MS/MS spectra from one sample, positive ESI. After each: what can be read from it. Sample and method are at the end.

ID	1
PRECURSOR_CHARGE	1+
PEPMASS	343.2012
[343.2013,100] C20H27N2O3+ precursor
[136.1120,13] C9H14N+
[325.1907,8] C20H25N2O2+ (loss of H2O)
[110.0964,7] C7H12N+
[95.0731,3]
[82.0656,3] C5H8N+
[108.0808,3] C7H10N+
[190.0861,2] C11H12NO2+
[81.0702,2] C6H9+
[94.0653,2] C6H8N+
[107.0852,2] C8H11+
[80.0499,1] C5H6N+
[93.0701,1] C7H9+
[79.0545,1] C6H7+
[124.1123,1] C8H14N+
[105.0700,1] C8H9+
[56.0501,1] C3H6N+
[68.0500,1] C4H6N+
[310.1661,1]
[176.0707,1] C10H10NO2+
[214.0862,1] C13H12NO2+
[70.0655,1] C4H8N+
[298.1666,1]
Interpretation: Likely formula C20H26N2O3 ([M+H]+, ion C20H27N2O3+). (p = 0.97).
Ranked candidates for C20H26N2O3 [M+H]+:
- 11% C=CC1CN2CCC1CC2C(O)C1=CC(O)Nc2ccc(OC)cc21
- 89% other

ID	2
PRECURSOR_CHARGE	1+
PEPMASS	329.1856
[329.1855,100] C19H25N2O3+ precursor
[108.0807,27] C7H10N+
[311.1748,18] C19H23N2O2+ (loss of H2O)
[110.0964,11] C7H12N+
[126.0909,9] C7H12NO+
[136.1120,9] C9H14N+
[134.0963,5] C9H12N+
[293.1636,5]
[106.0648,4] C7H8N+
[186.0908,3] C12H12NO+
[92.0293,3]
Interpretation: The ion is C19H25N2O3+. (p = 0.99).

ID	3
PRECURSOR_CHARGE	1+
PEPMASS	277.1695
[277.1697,100] C19H21N2+ precursor
[81.0703,18] C6H9+
[79.0546,11] C6H7+
[168.0804,8] C12H10N+
[156.0806,7] C11H10N+
[134.0963,6] C9H12N+
[154.0649,6] C11H8N+
[234.1277,5] C17H16N+ (loss of C2H5N)
[235.1223,5] C16H15N2+ (loss of C3H6)
[142.0648,3] C10H8N+
[180.0807,3] C13H10N+ (loss of C6H11N)
[143.0728,3] C10H9N+•
[248.1423,3]
[144.0805,3] C10H10N+
[167.0729,3] C12H9N+•
[197.1068,2] C13H13N2+ (loss of C6H8)
[82.0656,2] C5H8N+
[196.1112,2] C14H14N+ (loss of C5H7N)
Interpretation: The ion is C19H21N2+. Class: Quinolines and derivatives. (p = 1.00).

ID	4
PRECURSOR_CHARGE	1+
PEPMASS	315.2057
[315.2064,100] C19H27N2O2+ precursor
[138.1277,16] C9H16N+
[297.1952,6]
[110.0962,4] C7H12N+
[82.0654,3] C5H8N+
[190.0854,1] C11H12NO2+
[95.0858,1] C7H11+
[270.1712,1]
[84.0812,1] C5H10N+
[83.0859,1] C6H11+
[56.0501,1] C3H6N+
Interpretation: Likely formula C19H26N2O2 ([M+H]+, ion C19H27N2O2+). Class: Indoles and derivatives. (p = 0.98).
Ranked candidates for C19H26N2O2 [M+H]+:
- 24% CCC1CN2CCC1CC2C12Nc3ccccc3C1(O)CCO2
- 5% Dihydroquinamine, CC1CC2CCC1CC2(N)C12Nc3ccccc3C1(O)CCO2
- 71% other

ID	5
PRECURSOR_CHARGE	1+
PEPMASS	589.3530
[295.1802,100] C19H23N2O+
[277.1698,5] C19H21N2+
Interpretation: The ion is C38H45N4O2+. (p = 0.99).

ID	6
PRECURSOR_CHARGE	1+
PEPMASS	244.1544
[70.0658,100] C4H8N+
[244.1545,66] C12H22NO4+ precursor
[130.0866,28] C6H12NO2+
[92.0275,14]
[96.0446,8] C5H6NO+
[185.0060,8]
[103.0546,8] C8H7+
[79.0217,7]
Interpretation: The ion is C12H22NO4+. (p = 0.99).

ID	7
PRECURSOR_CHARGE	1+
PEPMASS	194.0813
[87.0445,100] C4H7O2+
[166.0865,96] C9H12NO2+ (loss of CO)
[135.0444,86] C8H7O2+ (loss of C2H5NO)
[108.0445,78] C6H6NO+ (loss of C4H6O2)
[78.0140,78]
[170.9577,61]
[136.0759,43] C8H10NO+ (loss of C2H2O2)
[79.0216,42]
[92.0293,38]
[61.0114,31]
[58.0658,26] C3H8N+
[62.9906,25]
Interpretation: The ion is C10H12NO3+. (p = 0.97).

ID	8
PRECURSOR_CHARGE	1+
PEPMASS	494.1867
[85.0288,100] C4H5O2+
[145.0494,63] C6H9O4+
[153.0545,36] C8H9O3+
[127.0388,36] C6H7O3+
[97.0287,24] C5H5O2+
[163.0597,18] C6H11O5+
[69.0341,13] C4H5O+
[92.0270,13]
Interpretation: Likely formula C20H28O13 ([M+NH4]+, ion C20H32NO13+). (p = 0.99).
Ranked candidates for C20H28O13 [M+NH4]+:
- 9% COC(=O)c1ccc(OC2OC(CO)C(O)C(O)C2OC2OC(CO)C(O)C(O)C2O)cc1
- 7% COC(=O)c1ccc(OC2OC(CO)C(OC3OC(CO)C(O)C(O)C3O)C(O)C2O)cc1
- 7% COC(=O)c1ccccc1OC1OC(COC2OC(CO)C(O)C(O)C2O)C(O)C(O)C1O (in silico)
- 4% COC(=O)c1ccccc1OC1OC(CO)C(O)C(O)C1OC1OC(CO)C(O)C(O)C1O
- 3% COC(=O)c1ccccc1OC1OC(CO)C(OC2OC(CO)C(O)C(O)C2O)C(O)C1O
- 70% other

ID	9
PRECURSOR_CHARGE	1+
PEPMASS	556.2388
[137.0599,100] C8H9O2+
[189.0915,51] C12H13O2+
[341.1393,51]
[92.0279,42]
[311.1285,36]
[187.0761,34] C12H11O2+
[157.0651,33] C11H9O+
[175.0753,26] C11H11O2+
Interpretation: [M+NH4]+ of C26H34O12: COc1cc(C(O)C2COC(c3ccc(OC4OC(CO)C(O)C(O)C4O)c(OC)c3)C2CO)ccc1O, or an isomer much like it. Class: Lignan glycosides. (p = 0.91).
Ranked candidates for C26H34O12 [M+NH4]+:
- 8% olivil 4-O-glucopyranoside, COc1cc(CC2(O)COC(c3ccc(OC4OC(CO)C(O)C(O)C4O)c(OC)c3)C2CO)ccc1O
- 8% COc1cc(C(O)C2COC(c3ccc(OC4OC(CO)C(O)C(O)C4O)c(OC)c3)C2CO)ccc1O
- 6% Olivil 4'-O-glucoside, COc1cc(C2OCC(O)(Cc3ccc(OC4OC(CO)C(O)C(O)C4O)c(OC)c3)C2CO)ccc1O
- 5% COc1cc2c(cc1O)CC(O)(CO)C(CO)C2c1ccc(OC2OC(CO)C(O)C(O)C2O)c(OC)c1
- 4% Tanegoside (Not validated), COc1cc(C2OCC(C(OC3OC(CO)C(O)C(O)C3O)c3ccc(O)c(OC)c3)C2CO)ccc1O
- 69% other

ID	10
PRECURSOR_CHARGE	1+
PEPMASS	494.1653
[163.0389,100] C9H7O3+
[152.0706,88] C8H10NO2+
[494.1655,81] C23H28NO11+ precursor
[170.0813,52] C8H12NO3+
[106.0652,25] C7H8N+
[124.0757,18] C7H10NO+
[134.0599,18] C8H8NO+
[191.9539,16] C4O9+•
[108.0811,15] C7H10N+
Interpretation: The ion is C23H28NO11+. (p = 0.96).

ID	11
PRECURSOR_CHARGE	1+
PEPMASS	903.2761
[287.0551,100] C15H11O6+
[449.1095,35]
[85.0289,16] C4H5O2+
[611.1533,11] C16H35O24+
Interpretation: [M+H]+ of C39H50O24: CC1OC(OCC2OC(Oc3c(-c4ccc(O)cc4)oc4cc(OC5OC(CO)C(O)C(O)C5OC5OC(C)C(O)C(O)C5O)cc(O)c4c3=O)C(O)C(O)C2O)C(O)C(O)C1O, or an isomer much like it. Class: Flavonoids. (p = 0.99).
Ranked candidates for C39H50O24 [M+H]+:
- 19% CC1OC(OCC2OC(Oc3c(-c4ccc(O)cc4)oc4cc(OC5OC(CO)C(O)C(O)C5O)cc(O)c4c3=O)C(OC3OC(C)C(O)C(O)C3O)C(O)C2O)C(O)C(O)C1O
- 7% CC1OC(OCC2OC(Oc3c(-c4ccc(O)cc4)oc4cc(OC5OC(CO)C(O)C(O)C5OC5OC(C)C(O)C(O)C5O)cc(O)c4c3=O)C(O)C(O)C2O)C(O)C(O)C1O
- 4% CC1OC(OC2C(C)OC(OCC3OC(Oc4c(-c5ccc(O)cc5)oc5cc(OC6OC(CO)C(O)C(O)C6O)cc(O)c5c4=O)C(O)C(O)C3O)C(O)C2O)C(O)C(O)C1O (in silico)
- 4% CC1OC(Oc2c(-c3ccc(O)cc3)oc3cc(OC4OC(C)C(O)C(O)C4OC4OC(CO)C(O)C(O)C4OC4OC(CO)C(O)C(O)C4O)cc(O)c3c2=O)C(O)C(O)C1O
- 66% other

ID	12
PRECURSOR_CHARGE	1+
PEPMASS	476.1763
[165.0545,100] C9H9O3+
[147.0441,98] C9H7O2+
[133.0496,78] C5H9O4+
[115.0389,66] C5H7O3+
[97.0287,48] C5H5O2+
[69.0341,43] C4H5O+
[87.0442,40] C4H7O2+
[85.0288,31] C4H5O2+
[92.0264,17] C6H4O+•
Interpretation: Likely formula C20H26O12 ([M+NH4]+, ion C20H30NO12+). (p = 0.98).
Ranked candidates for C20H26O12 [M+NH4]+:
- 12% p-Coumaric acid 4-[apiosyl-(1->2)-glucoside], O=C(O)C=Cc1ccc(OC2OC(CO)C(O)C(O)C2OC2OCC(O)(CO)C2O)cc1
- 6% O=C(O)C=Cc1ccc(OC2OC(COC3OCC(O)(CO)C3O)C(O)C(O)C2O)cc1 (in silico)
- 3% O=C(C=Cc1ccc(O)cc1)OC1OC(COC2OCC(O)(CO)C2O)C(O)C(O)C1O (in silico)
- 3% O=C(O)C=Cc1ccccc1OC1OC(COC2OCC(O)(CO)C2O)C(O)C(O)C1O (in silico)
- 76% other

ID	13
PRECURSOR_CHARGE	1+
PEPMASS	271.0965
[271.0974,100] C16H15O4+ precursor
[211.0755,63] C14H11O2+ (loss of C2H4O2)
[183.0806,54] C13H11O+ (loss of C3H4O3)
[62.0190,53]
[165.0699,49] C13H9+
[79.0218,42]
Interpretation: The ion is C16H15O4+. Possibly formed in the source. (p = 0.96).

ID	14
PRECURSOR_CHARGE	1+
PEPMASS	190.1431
[130.1222,100] C7H16NO+ (loss of C2H4O2)
[79.0215,83]
[112.1117,71] C7H14N+ (loss of C2H6O3)
[172.1326,39] C9H18NO2+ (loss of H2O)
[190.1432,31] C9H20NO3+ precursor
[88.0393,30] C3H6NO2+
[179.9540,29]
[95.0855,27] C7H11+ (loss of C2H9NO3)
[61.0111,17]
[92.0257,14]
[62.0189,13]
[137.0959,9] C9H13O+ (loss of 2 H2O + NH3)
Interpretation: Likely formula C9H19NO3 ([M+H]+, ion C9H20NO3+). Class: Carboxylic acids and derivatives. (p = 0.93).
Ranked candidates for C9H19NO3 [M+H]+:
- 19% CCCCCC(O)C(N)CC(=O)O (in silico)
- 3% CCCCC(O)CC(N)CC(=O)O (in silico)
- 78% other

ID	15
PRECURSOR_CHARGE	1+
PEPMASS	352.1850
[143.1175,100] C7H15N2O+
[273.9242,87]
[86.0966,70] C5H12N+
[182.0809,42] C9H12NO3+
[79.0215,40]
[291.9359,35]
[136.0752,34] C8H10NO+
[171.1127,33] C8H15N2O2+
[75.0556,29] C2H7N2O+
[323.9453,28]
[263.9409,24]
[165.0542,24] C9H9O3+
[246.9387,23]
Interpretation: Likely formula C17H25N3O5 ([M+H]+, ion C17H26N3O5+). (p = 0.98).
Ranked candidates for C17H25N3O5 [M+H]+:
- 10% Gly-Leu-Tyr, CC(C)CC(NC(=O)CN)C(=O)NC(Cc1ccc(O)cc1)C(=O)O
- 5% Gly-Ile-Tyr, CCC(C)C(NC(=O)CN)C(=O)NC(Cc1ccc(O)cc1)C(=O)O
- 85% other

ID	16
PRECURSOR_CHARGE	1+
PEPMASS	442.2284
[85.0289,100] C4H5O2+
[145.0496,57] C6H9O4+
[127.0390,36] C6H7O3+
[163.0599,34] C6H11O5+
[97.0287,28] C5H5O2+
Interpretation: Likely formula C18H32O11 ([M+NH4]+, ion C18H36NO11+). Class: Fatty Acyls. (p = 0.98).

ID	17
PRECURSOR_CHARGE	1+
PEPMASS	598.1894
[139.0389,100] C7H7O3+
[291.0859,92] C15H15O6+
[123.0439,48] C7H7O2+
[325.1906,23]
[165.0545,22] C9H9O3+
[147.0439,13] C9H7O2+
[207.0650,9] C11H11O4+
Interpretation: The ion is C30H32NO12+. Class: Flavonoids. (p = 0.91).

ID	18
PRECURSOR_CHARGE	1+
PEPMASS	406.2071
[209.1172,100] C12H17O3+
[131.0856,52] C10H11+
[149.0962,20] C10H13O+
[191.1065,18] C12H15O2+
[145.1013,14] C11H13+
[121.0651,8] C8H9O+
[107.0856,8] C8H11+
[163.1120,8] C11H15O+
[153.0543,6]
[92.0275,5]
[121.1014,5] C9H13+
[93.0703,5] C7H9+
Interpretation: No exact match. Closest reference: a known compound, CC1=C(COC2OC(CO)C(O)C(O)C2O)C(C(CO)C(=O)O)CC1 ([M+NH4]+ 380.1915), shifted by +26.0157 (+C2H2). Likely C18H28O9, observed as [M+NH4]+. The link is tentative.

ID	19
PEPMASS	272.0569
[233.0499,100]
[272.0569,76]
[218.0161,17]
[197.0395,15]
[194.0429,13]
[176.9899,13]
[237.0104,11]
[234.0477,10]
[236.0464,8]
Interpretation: No confident match or formula.

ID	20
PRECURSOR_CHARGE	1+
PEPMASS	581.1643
[139.0389,100] C7H7O3+
[291.0859,61] C15H15O6+
[123.0439,48] C7H7O2+
[165.0545,19] C9H9O3+
[147.0439,16] C9H7O2+
[207.0648,9] C11H11O4+
[161.0598,4] C10H9O2+
Interpretation: The ion is C30H29O12+. Class: Flavonoids. (p = 1.00).
